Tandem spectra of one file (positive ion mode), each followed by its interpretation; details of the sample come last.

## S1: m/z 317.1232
m/z 61.029 22 <C2H5O2+> / 69.034 55 <C4H5O+> / 81.034 20 <C5H5O+> / 85.029 291 <C4H5O2+> / 91.055 45 / 97.029 62 <C5H5O2+> / 109.029 41 <C6H5O2+> / 109.065 46 <C7H9O+> / 119.049 110 / 127.039 72 <C6H7O3+ (C8H14O5 lost)> / 137.060 245 <C8H9O2+ (C6H12O6 lost)> / 145.049 24 <C6H9O4+ (C8H12O4 lost)> / 155.070 1000 <C8H11O3+ (C6H10O5 lost)> / 317.123 27 <precursor>
What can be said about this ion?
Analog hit: 2-methyl-3-[(2S,3R,4S,5S,6R)-3,4,5-trihydroxy-6-(hydroxymethyl)oxan-2-yl]oxypyran-4-one | Cc1occc(=O)c1OC1OC(CO)C(O)C(O)C1O | [M+H]+ | delta +28.0313 | +C2H4. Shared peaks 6, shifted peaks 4. Ion C14H21O8+, neutral C14H20O8. The link is tentative.

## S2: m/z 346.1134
m/z 52.935 25 / 73.029 30 / 85.029 274 <C4H5O2+> / 95.013 48 <C5H3O2+> / 97.029 42 <C5H5O2+> / 103.039 41 <C4H7O3+> / 107.050 1000 <C7H7O+> / 113.024 134 <C5H5O3+> / 131.034 81 <C5H7O4+> / 131.050 51 <C9H7O+> / 141.018 792 <C6H5O4+> / 153.055 573 <C8H9O3+ (C6H11NO6 lost)> / 158.046 30 / 159.029 194 <C6H7O5+ (C8H13NO4 lost)> / 168.869 25 / 170.081 395 <C8H12NO3+ (C6H8O6 lost)> / 176.056 36 / 177.054 47 / 194.066 154 <C6H12NO6+ (C8H8O3 lost)> / 293.065 47 / 311.076 53 <C14H15O8+ (H2O + NH3 lost)> / 346.113 701 <precursor>
Which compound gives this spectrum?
Ion formula C14H20NO9+; adduct and structure open. Estimated probability 1.00.

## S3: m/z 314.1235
m/z 85.029 29 / 106.066 39 / 107.050 63 <C7H7O+> / 134.060 50 <C8H8NO+ (C6H12O6 lost)> / 135.044 54 <C8H7O2+ (C6H13NO5 lost)> / 152.071 1000 <C8H10NO2+ (C6H10O5 lost)> / 194.081 42 <C10H12NO3+ (C4H8O4 lost)> / 296.113 119 <C14H18NO6+ (H2O lost)> / 314.124 480 <precursor>
Best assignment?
Ion formula C14H20NO7+; adduct and structure open. Estimated probability 1.00.

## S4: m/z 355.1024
m/z 117.034 25 <C8H5O+> / 135.044 66 <C8H7O2+> / 145.028 91 <C9H5O2+> / 163.039 1000 <C9H7O3+ (C7H12O6 lost)>
Identity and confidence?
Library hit: Chlorogenic Acid; C16H18O9; [M+H]+; O=C(C=Cc1ccc(O)c(O)c1)OC1CC(O)(C(=O)O)CC(O)C1O. Could also be Cryptochlorogenic acid (O=C(C=Cc1ccc(O)c(O)c1)OC1C(O)CC(O)(C(=O)O)CC1O).

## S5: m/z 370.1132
m/z 83.050 78 <C5H7O+> / 85.029 30 / 93.034 29 / 95.050 328 <C6H7O+> / 105.034 44 <C7H5O+> / 107.050 162 <C7H7O+> / 111.044 187 <C6H7O2+> / 121.028 37 / 123.044 42 <C7H7O2+> / 129.055 79 <C6H9O3+> / 133.028 227 <C8H5O2+> / 135.043 31 / 139.039 144 <C7H7O3+> / 151.028 27 / 151.039 181 <C8H7O3+> / 154.954 23 / 157.050 154 <C7H9O4+> / 161.023 192 <C9H5O3+> / 175.060 43 <C7H11O5+ (C9H9NO4 lost)> / 179.034 1000 <C9H7O4+ (C7H13NO5 lost)> / 325.093 27 / 353.087 60 <C16H17O9+ (NH3 lost)>
What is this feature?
Likely formula C16H16O9 ([M+NH4]+, ion C16H20NO9+). Estimated probability 0.99.
Chance of each structure for C16H16O9 [M+NH4]+: 0.18 Chlorogenoquinone (Not validated), O=C(C=CC1=CC(=O)C(=O)C=C1)OC1CC(O)(C(=O)O)CC(O)C1O | 0.82 something else

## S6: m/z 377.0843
m/z 73.978 12 / 86.862 8 / 87.960 8 / 117.882 7 / 135.045 8 / 145.029 12 / 163.039 209 <C9H7O3+ caffeoyl acylium> / 179.032 14 <C7H8NaO4+ (C9H10O5 lost)> / 185.021 95 <C9H6NaO3+ (C7H12O6 lost)> / 197.042 54 <C7H10NaO5+ (C9H8O4 lost)> / 215.053 211 <C7H12NaO6+ (C9H6O3 lost)> / 272.099 8 / 327.245 8 / 350.186 8 / 359.075 35 <C16H16NaO8+ (H2O lost)> / 377.085 1000 <precursor>
Annotation?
[M+Na]+, C16H18O9, O=C(C=Cc1ccc(O)c(O)c1)OC1CC(O)(C(=O)O)CC(O)C1O, Chlorogenic Acid [level 2].

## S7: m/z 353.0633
m/z 83.050 166 <C5H7O+> / 95.050 196 <C6H7O+> / 111.045 460 <C6H7O2+> / 123.045 209 <C7H7O2+> / 129.055 215 <C6H9O3+> / 133.029 410 <C8H5O2+> / 137.947 119 / 139.039 227 <C7H7O3+> / 151.040 181 <C8H7O3+> / 157.050 258 <C7H9O4+ (C7H9KO4 lost)> / 161.025 147 / 163.038 152 / 179.034 1000 <C9H7O4+ (C5H11KO4 lost)> / 226.239 130 / 305.381 122 / 335.077 197
Identity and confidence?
Likely formula C14H18O8 ([M+K]+, ion C14H18KO8+). Another ion of the same compound would help confirm this. Estimated probability 0.92.

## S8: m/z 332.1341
m/z 61.029 63 <C2H5O2+> / 69.034 70 <C4H5O+> / 81.034 72 <C5H5O+> / 85.029 1000 <C4H5O2+> / 91.040 49 <C3H7O3+> / 97.029 298 <C5H5O2+> / 107.050 320 <C7H7O+> / 109.029 129 <C6H5O2+> / 127.039 361 <C6H7O3+> / 129.932 49 / 130.154 46 / 145.050 555 <C6H9O4+ (C8H13NO4 lost)> / 153.055 285 <C8H9O3+ (C6H13NO5 lost)> / 165.842 47 / 168.966 57 / 170.081 139 <C8H12NO3+ (C6H10O5 lost)> / 180.087 414 <C6H14NO5+ (C8H8O3 lost)> / 187.016 47 / 219.066 127 <C12H11O4+ (C2H11NO4 lost)> / 226.288 50 / 260.205 50 / 332.134 387 <precursor>
What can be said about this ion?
Ion formula C14H22NO8+; adduct and structure open. Likely class: Organooxygen compounds. Estimated probability 1.00.
